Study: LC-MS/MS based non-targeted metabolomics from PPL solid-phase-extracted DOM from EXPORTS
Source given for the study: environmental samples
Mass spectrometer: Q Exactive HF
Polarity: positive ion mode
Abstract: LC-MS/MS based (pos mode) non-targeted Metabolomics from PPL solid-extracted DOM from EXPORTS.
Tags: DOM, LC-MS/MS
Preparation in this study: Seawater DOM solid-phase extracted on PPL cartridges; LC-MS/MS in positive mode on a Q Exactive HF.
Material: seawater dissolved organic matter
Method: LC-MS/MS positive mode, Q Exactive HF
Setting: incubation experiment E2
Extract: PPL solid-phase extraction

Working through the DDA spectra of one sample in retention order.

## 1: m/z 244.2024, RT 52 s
- > 40 %: 114.0917 [C6H12NO+], 227.1755 [C12H23N2O2+ (loss of NH3)], 244.2017 [C12H26N3O2+ (precursor)]
- 10–40 %: 96.0812 [C6H10N+], 100.1125 [C6H14N+], 131.1180 [C6H15N2O+]
- ≤ 10 %: 128.0194, 197.9918, 198.9256, 209.1646 [C12H21N2O+ (loss of H2O + NH3)]
Interpretation: Composition C12H26N3O2+; not identified further.

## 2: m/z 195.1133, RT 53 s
- > 40 %: 177.1024 [C10H13N2O+ (loss of H2O)], 195.1127 [C10H15N2O2+ (precursor)]
- 10–40 %: 177.0665
- ≤ 10 %: 89.0600, 136.0755 [C8H10NO+ (loss of C2H5NO)], 149.0959, 153.0656 [C7H9N2O2+ (loss of C3H6)], 153.1021 [C8H13N2O+ (loss of C2H2O)], 159.0909, 178.0862
Interpretation: Composition C10H15N2O2+; not identified further.
Structure candidates for C10H14N2O2 [M+H]+, most likely first: Laccarin, CC(O)=C1C(O)=NC2C1=NCCC2C: 11% | none of these: 89%

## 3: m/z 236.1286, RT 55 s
- > 40 %: 236.1277 [C13H18NO3+ (precursor)]
- 10–40 %: 86.0606 [C4H8NO+], 88.0763 [C4H10NO+], 132.1021 [C6H14NO2+], 146.0813 [C6H12NO3+ (loss of C7H6)]
- ≤ 10 %: 100.0761 [C5H10NO+], 122.0602 [C7H8NO+], 126.0550 [C6H8NO2+], 154.0863 [C8H12NO2+ (loss of C5H6O)], 218.1183 [C13H16NO2+ (loss of H2O)]
Interpretation: Composition C13H18NO3+; not identified further.

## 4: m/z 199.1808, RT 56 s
- > 40 %: 74.0971 [C4H12N+]
- 10–40 %: 100.0762 [C5H10NO+ (loss of C6H13N)], 199.1805 [C11H23N2O+ (precursor)]
- ≤ 10 %: 72.0450 [C3H6NO+], 80.9484, 83.0864 [C6H11+], 153.1023, 157.0977, 181.0973, 194.0433
Interpretation: Ion C11H23N2O+, likely [M+H]+ of C11H22N2O; structure open.
Structure candidates for C11H22N2O [M+H]+, most likely first: 3-cyclohexyl-1,1-diethylurea, CCN(CC)C(=O)NC1CCCCC1: 20% | none of these: 80%

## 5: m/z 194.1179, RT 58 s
- > 40 %: 194.1175 [C11H16NO2+ (precursor)]
- 10–40 %: 93.0700 [C7H9+], 135.0444 [C8H7O2+ (loss of C3H9N)], 135.0806 [C9H11O+ (loss of C2H5NO)]
- ≤ 10 %: 58.0657 [C3H8N+], 107.0859 [C8H11+ (loss of C3H5NO2)], 148.0753 [C9H10NO+ (loss of C2H6O)], 166.0862 [C9H12NO2+ (loss of C2H4)], 176.0705, 176.1070 [C11H14NO+ (loss of H2O)]
Interpretation: Composition C11H16NO2+; not identified further.
Structure candidates for C11H15NO2 [M+H]+, most likely first: 3,4-Methylenedioxy-N-methylamphetamine (MDMA), CNC(C)Cc1ccc2c(c1)OCO2: 17% | none of these: 83%

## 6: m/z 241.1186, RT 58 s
- > 40 %: 241.1190 [C11H17N2O4+ (precursor)]
- 10–40 %: 181.0971 [C9H13N2O2+ (loss of C2H4O2)], 195.1131 [C10H15N2O2+ (loss of CH2O2)], 199.1082 [C9H15N2O3+ (loss of C2H2O)], 223.1092 [C11H15N2O3+ (loss of H2O)], 223.1459
- ≤ 10 %: 83.0857 [C6H11+], 109.0652 [C7H9O+], 110.0602 [C6H8NO+], 209.1275
Interpretation: Composition C11H17N2O4+; not identified further.
Structure candidates for C11H16N2O4 [M+H]+, most likely first: Matsudipeptide A, CC1OOC(C)N2C(=O)C3CCCN3C(=O)C12: 31% | 2-(1-cyclohexyl-2,5-dioxoimidazolidin-4-yl)acetic acid, O=C(O)CC1NC(=O)N(C2CCCCC2)C1=O: 5% | 3-(2,4-dioxo-1,3-diazaspiro[4.5]decan-3-yl)propanoic acid, O=C(O)CCN1C(=O)NC2(CCCCC2)C1=O: 4% | none of these: 60%

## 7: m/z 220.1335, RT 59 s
- > 40 %: 220.1325 [C13H18NO2+ (precursor)]
- 10–40 %: 113.0600 [C6H9O2+]
- ≤ 10 %: 69.0704 [C5H9+], 74.0607 [C3H8NO+], 84.0450 [C4H6NO+], 111.0441 [C6H7O2+], 118.0864 [C5H12NO2+], 126.0554 [C6H8NO2+ (loss of C7H10)], 128.0707 [C6H10NO2+ (loss of C7H8)], 202.1227 [C13H16NO+ (loss of H2O)]
Interpretation: Best ion formula, uncertain: C13H18NO2+.

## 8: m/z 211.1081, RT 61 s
- > 40 %: 152.0708 [C8H10NO2+ (loss of C2H5NO)], 211.1084 [C10H15N2O3+ (precursor)]
- 10–40 %: 98.0607 [C5H8NO+], 148.9775, 169.0972 [C8H13N2O2+ (loss of C2H2O)], 179.0822 [C9H11N2O2+ (loss of CH4O)], 193.0980 [C10H13N2O2+ (loss of H2O)]
- ≤ 10 %: 110.0606 [C6H8NO+], 166.0868 [C9H12NO2+ (loss of CH3NO)], 183.1133 [C9H15N2O2+ (loss of CO)]
Interpretation: Composition C10H15N2O3+; not identified further.

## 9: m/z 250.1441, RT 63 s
- > 40 %: 250.1439 [C14H20NO3+ (precursor)]
- ≤ 10 %: 98.0602 [C5H8NO+], 126.0552 [C6H8NO2+], 138.0549 [C7H8NO2+], 140.0710 [C7H10NO2+], 176.1072 [C11H14NO+ (loss of C3H6O2)], 190.1233 [C12H16NO+ (loss of C2H4O2)], 204.1019 [C12H14NO2+ (loss of C2H6O)], 232.0967, 232.1344 [C14H18NO2+ (loss of H2O)]
Interpretation: Composition C14H20NO3+; not identified further.

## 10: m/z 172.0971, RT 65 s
- > 40 %: 58.0658 [C3H8N+], 96.0449 [C5H6NO+ (loss of C3H8O2)], 113.0601 [C6H9O2+ (loss of C2H5NO)], 172.0972 [C8H14NO3+ (precursor)]
- 10–40 %: 69.0341 [C4H5O+], 85.0654 [C5H9O+ (loss of C3H5NO2)], 110.0603 [C6H8NO+ (loss of C2H6O2)], 144.1015 [C7H14NO2+ (loss of CO)], 148.9771, 154.0864 [C8H12NO2+ (loss of H2O)]
Interpretation: Composition C8H14NO3+; not identified further.

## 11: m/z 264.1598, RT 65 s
- > 40 %: 264.1595 [C15H22NO3+ (precursor)]
- 10–40 %: 144.0657 [C6H10NO3+], 196.0970 [C10H14NO3+ (loss of C5H8)]
- ≤ 10 %: 85.0289 [C4H5O2+], 111.0445 [C6H7O2+], 129.0543 [C6H9O3+], 181.1460, 218.1182 [C13H16NO2+ (loss of C2H6O)], 246.1132, 246.1499 [C15H20NO2+ (loss of H2O)]
Interpretation: Composition C15H22NO3+; not identified further.

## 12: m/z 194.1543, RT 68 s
- > 40 %: 194.1538 [C12H20NO+ (precursor)]
- 10–40 %: 147.1169 [C11H15+ (loss of CH5NO)]
- ≤ 10 %: 58.0658 [C3H8N+], 105.0703 [C8H9+ (loss of C4H11NO)], 121.0888 [C8H11N+•], 135.0443, 159.1169 [C12H15+ (loss of H2O + NH3)], 162.0917, 176.0702, 176.1074
Interpretation: Composition C12H20NO+; not identified further.

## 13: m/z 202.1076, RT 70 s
- > 40 %: 75.0447 [C3H7O2+], 84.0449 [C4H6NO+], 99.0446 [C5H7O2+]
- 10–40 %: 83.0496 [C5H7O+], 97.0653 [C6H9O+], 111.0446 [C6H7O2+ (loss of C3H9NO2)], 125.0600 [C7H9O2+ (loss of C2H7NO2)], 142.0861 [C7H12NO2+ (loss of C2H4O2)], 197.9921, 202.1067 [C9H16NO4+ (precursor)]
Interpretation: Composition C9H16NO4+; not identified further.

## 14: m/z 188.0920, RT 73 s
- > 40 %: 84.0449 [C4H6NO+], 126.0551 [C6H8NO2+ (loss of C2H6O2)], 128.0708 [C6H10NO2+ (loss of C2H4O2)]
- 10–40 %: 83.0496 [C5H7O+], 111.0444 [C6H7O2+ (loss of C2H7NO2)], 114.0552 [C5H8NO2+ (loss of C3H6O2)], 146.0811 [C6H12NO3+ (loss of C2H2O)], 167.0554, 170.0812 [C8H12NO3+ (loss of H2O)], 188.0910 [C8H14NO4+ (precursor)]
Interpretation: Composition C8H14NO4+; not identified further.

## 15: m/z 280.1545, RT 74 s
- > 40 %: 280.1541 [C15H22NO4+ (precursor)]
- ≤ 10 %: 134.0974 [C9H12N+], 138.1280 [C9H16N+], 162.0907, 220.1328, 234.1140 [C13H16NO3+ (loss of C2H6O)], 234.1474, 262.1085, 262.1443 [C15H20NO3+ (loss of H2O)], 263.1050
Interpretation: Composition C15H22NO4+; not identified further.

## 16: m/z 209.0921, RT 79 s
- > 40 %: 209.0924 [C10H13N2O3+ (precursor)]
- 10–40 %: 191.0821 [C10H11N2O2+ (loss of H2O)]
- ≤ 10 %: 87.0449 [C4H7O2+], 135.0442 [C8H7O2+ (loss of C2H6N2O)], 163.1107, 165.0664 [C8H9N2O2+ (loss of C2H4O)], 177.1026, 181.0619 [C8H9N2O3+ (loss of C2H4)], 181.0982 [C9H13N2O2+ (loss of CO)], 191.1185
Interpretation: Composition C10H13N2O3+; not identified further.
Structure candidates for C10H12N2O3 [M+H]+, most likely first: Allobarbital, C=CCC1(CC=C)C(=O)NC(=O)NC1=O: 36% | none of these: 64%

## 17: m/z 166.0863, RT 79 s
- > 40 %: 166.0860 [C9H12NO2+ (precursor)]
- 10–40 %: 118.0865, 120.0448 [C7H6NO+ (loss of C2H6O)], 123.0681 [C7H9NO+•], 151.0629 [C8H9NO2+•]
- ≤ 10 %: 82.0294 [C4H4NO+ (loss of C5H8O)], 122.0603 [C7H8NO+ (loss of C2H4O)], 134.0600 [C8H8NO+ (loss of CH4O)], 138.0912 [C8H12NO+ (loss of CO)], 148.0394
Interpretation: Composition C9H12NO2+; not identified further.

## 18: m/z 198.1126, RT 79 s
- > 40 %: 166.0863 [C9H12NO2+ (loss of CH4O)]
- 10–40 %: 151.0628 [C8H9NO2+•]
- ≤ 10 %: 120.0446 [C7H6NO+ (loss of C3H10O2)], 122.0602, 123.0680, 134.0600, 138.1279, 152.0704, 198.1105
Interpretation: Ion C10H16NO3+, likely [M+H]+ of C10H15NO3; structure open.

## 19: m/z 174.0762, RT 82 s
- > 40 %: 128.0708 [C6H10NO2+ (loss of CH2O2)], 132.0655 [C5H10NO3+ (loss of C2H2O)]
- 10–40 %: 86.0606 [C4H8NO+ (loss of C3H4O3)], 96.0449 [C5H6NO+ (loss of C2H6O3)], 100.0398 [C4H6NO2+ (loss of C3H6O2)], 114.0552 [C5H8NO2+ (loss of C2H4O2)], 132.0805, 142.0499 [C6H8NO3+ (loss of CH4O)], 156.0655 [C7H10NO3+ (loss of H2O)]
- ≤ 10 %: 88.0762 [C4H10NO+ (loss of C3H2O3)]
Interpretation: Ion C7H12NO4+, likely [M+H]+ of C7H11NO4; structure open.

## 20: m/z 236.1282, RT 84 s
- > 40 %: 200.1070 [C13H14NO+ (loss of 2 H2O)], 218.1176 [C13H16NO2+ (loss of H2O)], 236.1290 [C13H18NO3+ (precursor)]
- 10–40 %: 172.1124 [C12H14N+ (loss of CH2O2 + H2O)], 190.1223 [C12H16NO+ (loss of CH2O2)], 218.0814
- ≤ 10 %: 159.1045, 174.1284 [C12H16N+ (loss of CH2O3)], 190.0866 [C11H12NO2+ (loss of C2H6O)], 192.1020 [C11H14NO2+ (loss of C2H4O)]
Interpretation: Ion C13H18NO3+, likely [M+H]+ of C13H17NO3; structure open.
Structure candidates for C13H17NO3 [M+H]+, most likely first: Virosine B, O=C1C=C2CC3C(O)CC2(O1)C1CCCCN31: 8% | O=C1C=C2CC(O)C3CC2(O1)C1CCCCN31: 4% | none of these: 88%

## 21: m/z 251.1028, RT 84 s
- > 40 %: 146.0601 [C9H8NO+], 251.1037 [C12H15N2O4+ (precursor)]
- 10–40 %: 88.0398 [C3H6NO2+], 205.0982 [C11H13N2O2+ (loss of CH2O2)], 233.0928 [C12H13N2O3+ (loss of H2O)], 233.1298
- ≤ 10 %: 205.0495 [C11H9O4+ (loss of CH6N2)], 215.1183, 219.1135, 233.0548
Interpretation: Composition C12H15N2O4+; not identified further.

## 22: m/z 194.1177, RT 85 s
- > 40 %: 194.1184 [C11H16NO2+ (precursor)]
- 10–40 %: 135.0443 [C8H7O2+ (loss of C3H9N)], 176.1071 [C11H14NO+ (loss of H2O)]
- ≤ 10 %: 58.0658 [C3H8N+], 121.0894 [C8H11N+•], 124.0505, 148.1123 [C10H14N+ (loss of CH2O2)], 166.0509, 166.0867 [C9H12NO2+ (loss of C2H4)], 176.0710
Interpretation: Composition C11H16NO2+; not identified further.

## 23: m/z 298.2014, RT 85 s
- > 40 %: 126.0550 [C6H8NO2+], 168.1017 [C9H14NO2+], 186.1127 [C9H16NO3+], 280.1907 [C16H26NO3+ (loss of H2O)], 298.2016 [C16H28NO4+ (precursor)]
- 10–40 %: 74.0972 [C4H12N+], 83.0860 [C6H11+], 88.0397 [C3H6NO2+], 137.0960 [C9H13O+], 252.0855
Interpretation: Composition C16H28NO4+; not identified further.

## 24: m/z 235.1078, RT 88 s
- > 40 %: 217.0973 [C12H13N2O2+ (loss of H2O)], 235.1081 [C12H15N2O3+ (precursor)]
- ≤ 10 %: 57.0705 [C4H9+], 105.0702 [C8H9+], 175.0867 [C10H11N2O+ (loss of C2H4O2)], 189.1031 [C11H13N2O+ (loss of CH2O2)], 190.0863 [C11H12NO2+ (loss of CH3NO)], 191.1180 [C11H15N2O+ (loss of CO2)], 203.0813 [C11H11N2O2+ (loss of CH4O)], 219.0273
Interpretation: Composition C12H15N2O3+; not identified further.

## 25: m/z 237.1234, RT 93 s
- > 40 %: 205.0972 [C11H13N2O2+ (loss of CH4O)], 237.1238 [C12H17N2O3+ (precursor)]
- 10–40 %: 136.0759 [C8H10NO+], 177.1032 [C10H13N2O+ (loss of C2H4O2)], 219.1129 [C12H15N2O2+ (loss of H2O)]
- ≤ 10 %: 173.1082 [C11H13N2+ (loss of CH2O2 + H2O)], 191.1181 [C11H15N2O+ (loss of CH2O2)], 193.0976 [C10H13N2O2+ (loss of C2H4O)], 209.0930 [C10H13N2O3+ (loss of C2H4)], 220.0967 [C12H14NO3+ (loss of NH3)]
Interpretation: Composition C12H17N2O3+; not identified further.

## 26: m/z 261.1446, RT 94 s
- > 40 %: 110.0604 [C6H8NO+], 125.0710 [C6H9N2O+], 151.0867 [C8H11N2O+], 152.0707 [C8H10NO2+], 169.0972 [C8H13N2O2+ (loss of C3H8O3)], 211.1077 [C10H15N2O3+ (loss of CH6O2)]
- 10–40 %: 82.0658 [C5H8N+], 109.0764 [C6H9N2+], 127.0867 [C6H11N2O+], 167.0816 [C8H11N2O2+ (loss of C3H10O3)]
Interpretation: Ion C11H21N2O5+, likely [M+H]+ of C11H20N2O5; structure open. Class: Organooxygen compounds.

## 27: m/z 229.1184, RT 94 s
- > 40 %: 110.0603 [C6H8NO+], 169.0970 [C8H13N2O2+ (loss of C2H4O2)]
- 10–40 %: 82.0656 [C5H8N+], 109.0762 [C6H9N2+], 125.0712 [C6H9N2O+], 127.0866 [C6H11N2O+], 128.0710 [C6H10NO2+], 151.0866 [C8H11N2O+ (loss of C2H6O3)], 152.0705 [C8H10NO2+ (loss of C2H7NO2)], 211.1081 [C10H15N2O3+ (loss of H2O)]
Interpretation: Composition C10H17N2O4+; not identified further.
Structure candidates for C10H18N2O5 [M+H-H2O]+, most likely first: CC(=O)NC1C(O)OC(C)C(O)C1NC(C)=O: 5% | 2,4-diacetamido-2,4,6-trideoxy-altrose, CC(=O)NC1C(C)OC(O)C(NC(C)=O)C1O: 5% | none of these: 90%

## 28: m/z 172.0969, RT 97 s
- > 40 %: 96.0448 [C5H6NO+ (loss of C3H8O2)], 113.0600 [C6H9O2+ (loss of C2H5NO)], 172.0970 [C8H14NO3+ (precursor)]
- 10–40 %: 69.0341 [C4H5O+], 85.0652 [C5H9O+ (loss of C3H5NO2)], 110.0603 [C6H8NO+ (loss of C2H6O2)], 112.0759 [C6H10NO+ (loss of C2H4O2)], 148.9771, 154.0862 [C8H12NO2+ (loss of H2O)]
- ≤ 10 %: 98.0603 [C5H8NO+ (loss of C3H6O2)]
Interpretation: Composition C8H14NO3+; not identified further.

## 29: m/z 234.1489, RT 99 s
- > 40 %: 234.1485 [C14H20NO2+ (precursor)]
- ≤ 10 %: 84.0447 [C4H6NO+], 111.0437 [C6H7O2+], 126.0547 [C6H8NO2+], 127.0759 [C7H11O2+], 128.0708 [C6H10NO2+], 159.1020, 170.0814, 216.1378, 218.8067
Interpretation: Composition C14H20NO2+; not identified further.

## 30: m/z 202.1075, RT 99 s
- > 40 %: 84.0450 [C4H6NO+], 98.0605 [C5H8NO+], 126.0551 [C6H8NO2+ (loss of C3H8O2)], 128.0709 [C6H10NO2+ (loss of C3H6O2)], 140.0708 [C7H10NO2+ (loss of C2H6O2)]
- 10–40 %: 95.0608, 111.0445 [C6H7O2+ (loss of C3H9NO2)], 111.0555, 142.0865 [C7H12NO2+ (loss of C2H4O2)], 202.1067 [C9H16NO4+ (precursor)]
Interpretation: Composition C9H16NO4+; not identified further.
